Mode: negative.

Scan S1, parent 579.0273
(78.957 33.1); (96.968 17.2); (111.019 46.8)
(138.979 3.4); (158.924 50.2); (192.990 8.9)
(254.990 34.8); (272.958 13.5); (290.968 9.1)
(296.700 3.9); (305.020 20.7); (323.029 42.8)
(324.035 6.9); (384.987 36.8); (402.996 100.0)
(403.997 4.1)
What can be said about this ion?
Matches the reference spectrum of Uridine 5'-diphosphoglucuronic acid. Formula C15H22N2O18P2, ion [M-H]-, structure O=C(O)C1OC(OP(=O)(O)OP(=O)(O)OCC2OC(n3ccc(=O)[nH]c3=O)C(O)C2O)C(O)C(O)C1O. No standard was run, so an isomer is possible. Class: Pyrimidine nucleotides. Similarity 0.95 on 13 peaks. Observed at 180 s. CE 30.
Peak formulas, by exact mass: 323.029 = C14H12O7P-; 305.020 = C14H10O6P-; 254.990 = C6H8O9P-; 192.990 = C5H6O6P-; 138.979 = C2H4O5P-; 111.019 = C4H3N2O2-; 96.968 = H2O4P-

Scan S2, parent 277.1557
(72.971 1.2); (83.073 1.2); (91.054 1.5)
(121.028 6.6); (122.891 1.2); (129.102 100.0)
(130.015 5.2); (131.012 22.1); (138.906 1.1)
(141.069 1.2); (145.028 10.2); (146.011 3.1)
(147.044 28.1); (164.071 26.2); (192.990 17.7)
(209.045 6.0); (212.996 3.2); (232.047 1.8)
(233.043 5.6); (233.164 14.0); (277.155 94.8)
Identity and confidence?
Ion formula C15H21N2O3-; adduct and structure open. Class: Carboxylic acids and derivatives. Estimated probability 1.00. Observed at 483 s. CE 30.
Peak formulas, by exact mass: 277.155 = C15H21N2O3- (precursor); 233.164 = C14H21N2O- (CO2 lost); 164.071 = C9H10NO2-; 147.044 = C9H7O2-; 145.028 = C9H5O2-; 129.102 = C6H13N2O-; 121.028 = C7H5O2-

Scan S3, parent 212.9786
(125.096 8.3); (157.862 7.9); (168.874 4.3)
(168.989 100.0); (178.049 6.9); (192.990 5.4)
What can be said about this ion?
[M-H]- of C4HF7O2: PFBA, O=C(O)C(F)(F)C(F)(F)C(F)(F)F. Estimated probability 0.95. Observed at 363 s. CE 30.
Ranked candidates for C4HF7O2 [M-H]-: PFBA, O=C(O)C(F)(F)C(F)(F)C(F)(F)F 0.95; none of these 0.05
Peak formulas, by exact mass: 168.989 = C3F7- (CO2 lost)

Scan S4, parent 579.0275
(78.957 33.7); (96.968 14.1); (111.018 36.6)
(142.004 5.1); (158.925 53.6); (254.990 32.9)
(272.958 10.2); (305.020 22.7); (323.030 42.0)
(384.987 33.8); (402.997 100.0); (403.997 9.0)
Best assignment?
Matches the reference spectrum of Uridine 5'-diphosphoglucuronic acid. Formula C15H22N2O18P2, ion [M-H]-, structure O=C(O)C1OC(OP(=O)(O)OP(=O)(O)OCC2OC(n3ccc(=O)[nH]c3=O)C(O)C2O)C(O)C(O)C1O. Isomers are not excluded. Belongs to Nucleosides, nucleotides, and analogues > Pyrimidine nucleotides. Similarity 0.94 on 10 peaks. Observed at 137 s. CE 30.
Peak formulas, by exact mass: 323.030 = C14H12O7P-; 305.020 = C14H10O6P-; 254.990 = C6H8O9P-; 111.018 = C4H3N2O2-; 96.968 = H2O4P-

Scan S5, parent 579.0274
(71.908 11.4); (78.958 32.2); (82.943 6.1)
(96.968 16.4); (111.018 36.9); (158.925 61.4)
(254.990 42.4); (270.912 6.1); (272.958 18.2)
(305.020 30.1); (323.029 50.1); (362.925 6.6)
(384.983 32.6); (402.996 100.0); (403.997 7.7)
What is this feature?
[M-H]-, C15H22N2O18P2, O=C(O)C1OC(OP(=O)(O)OP(=O)(O)OCC2OC(n3ccc(=O)[nH]c3=O)C(O)C2O)C(O)C(O)C1O, Uridine 5'-diphosphoglucuronic acid [level 2] Regioisomers cannot be ruled out by MS2. Compound class: Nucleosides, nucleotides, and analogues > Pyrimidine nucleotides. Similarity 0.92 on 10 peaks. Observed at 212 s. CE 30.
Peak formulas, by exact mass: 323.029 = C14H12O7P-; 305.020 = C14H10O6P-; 254.990 = C6H8O9P-; 111.018 = C4H3N2O2-; 96.968 = H2O4P-; 78.958 = O3P-

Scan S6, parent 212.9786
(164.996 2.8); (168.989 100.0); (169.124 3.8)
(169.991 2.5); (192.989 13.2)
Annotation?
[M-H]- of C4HF7O2: PFBA, O=C(O)C(F)(F)C(F)(F)C(F)(F)F. Estimated probability 0.95. Observed at 479 s. CE 30.
Ranked candidates for C4HF7O2 [M-H]-: PFBA, O=C(O)C(F)(F)C(F)(F)C(F)(F)F 0.95; none of these 0.05
Peak formulas, by exact mass: 168.989 = C3F7- (CO2 lost)

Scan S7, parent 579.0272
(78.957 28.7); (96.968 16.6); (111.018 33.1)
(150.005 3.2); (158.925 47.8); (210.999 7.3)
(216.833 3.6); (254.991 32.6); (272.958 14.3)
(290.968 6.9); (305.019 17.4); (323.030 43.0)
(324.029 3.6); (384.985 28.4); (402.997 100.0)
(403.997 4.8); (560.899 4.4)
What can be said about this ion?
[M-H]- of Uridine 5'-diphosphoglucuronic acid (C15H22N2O18P2); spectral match. O=C(O)C1OC(OP(=O)(O)OP(=O)(O)OCC2OC(n3ccc(=O)[nH]c3=O)C(O)C2O)C(O)C(O)C1O Stereochemistry is not determined. Compound class: Nucleosides, nucleotides, and analogues > Pyrimidine nucleotides. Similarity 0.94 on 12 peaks. Observed at 201 s. CE 30.
Peak formulas, by exact mass: 323.030 = C14H12O7P-; 305.019 = C14H10O6P-; 210.999 = C5H8O7P-; 111.018 = C4H3N2O2-; 96.968 = H2O4P-

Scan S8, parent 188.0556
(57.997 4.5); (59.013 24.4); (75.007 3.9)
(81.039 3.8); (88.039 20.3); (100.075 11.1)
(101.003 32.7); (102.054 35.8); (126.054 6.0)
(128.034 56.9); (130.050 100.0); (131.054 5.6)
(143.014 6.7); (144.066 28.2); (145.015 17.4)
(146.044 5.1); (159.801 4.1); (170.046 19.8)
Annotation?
Ion formula C7H10NO5-; adduct and structure open. Estimated probability 0.90. Observed at 143 s. CE 30.
Peak formulas, by exact mass: 146.044 = C5H8NO4- (C2H2O lost); 144.066 = C6H10NO3- (CO2 lost); 130.050 = C5H8NO3- (C2H2O2 lost); 128.034 = C5H6NO3- (C2H4O2 lost); 126.054 = C6H8NO2- (CH2O3 lost); 102.054 = C4H8NO2- (C3H2O3 lost); 100.075 = C5H10NO- (C2O4 lost); 88.039 = C3H6NO2-; 59.013 = C2H3O2-

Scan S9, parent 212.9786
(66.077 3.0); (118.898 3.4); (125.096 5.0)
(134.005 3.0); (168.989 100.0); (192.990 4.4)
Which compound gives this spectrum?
[M-H]- of C4HF7O2: PFBA, O=C(O)C(F)(F)C(F)(F)C(F)(F)F. Estimated probability 0.95. Observed at 396 s. CE 30.
Ranked candidates for C4HF7O2 [M-H]-: PFBA, O=C(O)C(F)(F)C(F)(F)C(F)(F)F 0.95; none of these 0.05
Peak formulas, by exact mass: 168.989 = C3F7- (CO2 lost)

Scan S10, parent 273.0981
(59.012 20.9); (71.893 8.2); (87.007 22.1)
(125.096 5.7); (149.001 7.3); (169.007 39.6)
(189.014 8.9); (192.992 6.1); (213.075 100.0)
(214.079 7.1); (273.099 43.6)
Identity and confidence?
Ion formula C12H17O7-; adduct and structure open. Estimated probability 0.98. Observed at 463 s. CE 30.
Peak formulas, by exact mass: 213.075 = C10H13O5- (C2H4O2 lost); 125.096 = C8H13O-; 87.007 = C3H3O3-; 59.012 = C2H3O2-

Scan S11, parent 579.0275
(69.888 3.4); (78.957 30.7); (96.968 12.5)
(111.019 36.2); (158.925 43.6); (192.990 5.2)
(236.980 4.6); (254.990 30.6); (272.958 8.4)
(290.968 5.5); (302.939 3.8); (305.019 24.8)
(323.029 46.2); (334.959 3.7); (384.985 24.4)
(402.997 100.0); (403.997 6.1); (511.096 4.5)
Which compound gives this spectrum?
[M-H]- of Uridine 5'-diphosphoglucuronic acid (C15H22N2O18P2); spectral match. O=C(O)C1OC(OP(=O)(O)OP(=O)(O)OCC2OC(n3ccc(=O)[nH]c3=O)C(O)C2O)C(O)C(O)C1O A positional isomer or stereoisomer could give the same spectrum. Belongs to Nucleosides, nucleotides, and analogues / Pyrimidine nucleotides. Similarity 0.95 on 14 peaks. Observed at 148 s. CE 30.
Peak formulas, by exact mass: 323.029 = C14H12O7P-; 305.019 = C14H10O6P-; 236.980 = C6H6O8P-; 192.990 = C5H6O6P-; 111.019 = C4H3N2O2-; 96.968 = H2O4P-

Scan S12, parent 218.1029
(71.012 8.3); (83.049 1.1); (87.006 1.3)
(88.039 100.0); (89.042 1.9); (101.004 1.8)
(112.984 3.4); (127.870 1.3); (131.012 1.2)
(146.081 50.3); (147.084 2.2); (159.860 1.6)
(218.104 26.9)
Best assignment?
[M-H]- of C9H17NO5: pantothenic acid, CC(C)(CO)C(O)C(=O)NCCC(=O)O. Class: Organooxygen compounds. Estimated probability 0.96. Observed at 280 s. CE 30.
Ranked candidates for C9H17NO5 [M-H]-: pantothenic acid, CC(C)(CO)C(O)C(=O)NCCC(=O)O 0.96; none of these 0.04
Peak formulas, by exact mass: 146.081 = C6H12NO3- from *NC(=O)C(O)C(C)(C)CO; 88.039 = C3H6NO2-; 71.012 = C3H3O2-

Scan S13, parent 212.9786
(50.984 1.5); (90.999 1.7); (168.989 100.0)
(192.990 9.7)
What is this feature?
[M-H]- of C4HF7O2: PFBA, O=C(O)C(F)(F)C(F)(F)C(F)(F)F. Estimated probability 0.95. Observed at 447 s. CE 30.
Ranked candidates for C4HF7O2 [M-H]-: PFBA, O=C(O)C(F)(F)C(F)(F)C(F)(F)F 0.95; none of these 0.05
Peak formulas, by exact mass: 168.989 = C3F7- (CO2 lost)

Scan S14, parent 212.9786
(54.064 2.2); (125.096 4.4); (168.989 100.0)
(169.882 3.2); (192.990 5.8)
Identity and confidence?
[M-H]- of C4HF7O2: PFBA, O=C(O)C(F)(F)C(F)(F)C(F)(F)F. Estimated probability 0.95. Observed at 416 s. CE 30.
Ranked candidates for C4HF7O2 [M-H]-: PFBA, O=C(O)C(F)(F)C(F)(F)C(F)(F)F 0.95; none of these 0.05
Peak formulas, by exact mass: 168.989 = C3F7- (CO2 lost)

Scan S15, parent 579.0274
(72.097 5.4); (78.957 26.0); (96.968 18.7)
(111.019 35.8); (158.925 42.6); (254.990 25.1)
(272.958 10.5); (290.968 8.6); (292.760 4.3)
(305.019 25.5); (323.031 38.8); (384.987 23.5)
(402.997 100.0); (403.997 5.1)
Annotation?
Level 2: Uridine 5'-diphosphoglucuronic acid | C15H22N2O18P2 | [M-H]- | P(=O)(O)(OCC1OC(n2ccc(=O)[nH]c2=O)C(O)C1O)OP(=O)(O)OC1OC(C(=O)O)C(O)C(O)C1O Regioisomers cannot be ruled out by MS2. Class: Nucleosides, nucleotides, and analogues > Pyrimidine nucleotides. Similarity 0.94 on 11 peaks. Observed at 158 s. CE 30.
Peak formulas, by exact mass: 323.031 = C14H12O7P-; 305.019 = C14H10O6P-; 111.019 = C4H3N2O2-; 96.968 = H2O4P-

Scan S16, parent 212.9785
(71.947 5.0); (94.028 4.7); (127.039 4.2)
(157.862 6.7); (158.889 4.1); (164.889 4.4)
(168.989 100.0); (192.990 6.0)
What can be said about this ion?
[M-H]- of C4HF7O2: PFBA, O=C(O)C(F)(F)C(F)(F)C(F)(F)F. Estimated probability 0.94. Observed at 339 s. CE 30.
Ranked candidates for C4HF7O2 [M-H]-: PFBA, O=C(O)C(F)(F)C(F)(F)C(F)(F)F 0.94; none of these 0.06
Peak formulas, by exact mass: 168.989 = C3F7- (CO2 lost)

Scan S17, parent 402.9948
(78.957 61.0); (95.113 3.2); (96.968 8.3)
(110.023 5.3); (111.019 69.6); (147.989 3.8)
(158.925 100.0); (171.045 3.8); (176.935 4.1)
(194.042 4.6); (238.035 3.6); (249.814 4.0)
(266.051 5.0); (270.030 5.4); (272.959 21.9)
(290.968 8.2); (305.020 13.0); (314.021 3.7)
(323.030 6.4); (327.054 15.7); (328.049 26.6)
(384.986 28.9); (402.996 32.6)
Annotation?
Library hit: Uridine 5'-diphosphate; C9H14N2O12P2; [M-H]-; O=c1nc(O)ccn1C1OC(COP(=O)(O)OP(=O)(O)O)C(O)C1O. Belongs to Nucleosides, nucleotides, and analogues / Pyrimidine nucleotides. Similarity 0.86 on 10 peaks. Observed at 130 s. CE 30.
Peak formulas, by exact mass: 111.019 = C4H3N2O2- from *n1ccc(O)nc1=O; 96.968 = H2O4P- dihydrogen phosphate

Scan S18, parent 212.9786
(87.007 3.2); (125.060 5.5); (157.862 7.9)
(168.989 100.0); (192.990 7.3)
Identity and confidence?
[M-H]- of C4HF7O2: PFBA, O=C(O)C(F)(F)C(F)(F)C(F)(F)F. Estimated probability 0.93. Observed at 385 s. CE 30.
Ranked candidates for C4HF7O2 [M-H]-: PFBA, O=C(O)C(F)(F)C(F)(F)C(F)(F)F 0.93; none of these 0.07
Peak formulas, by exact mass: 168.989 = C3F7- (CO2 lost)

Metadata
Organism or sample type: Homo sapiens
Instrument: Agilent 6545 QTOF
Run details: material: breast cancer cells; strain: MDA-MB-231; genotype: control (empty vector); extract: 80% methanol; chromatography: Reversed phase; Agilent InfityLab Poroshell 120 SB-C18 (100 x 2.1mm, 2.7um)
Title: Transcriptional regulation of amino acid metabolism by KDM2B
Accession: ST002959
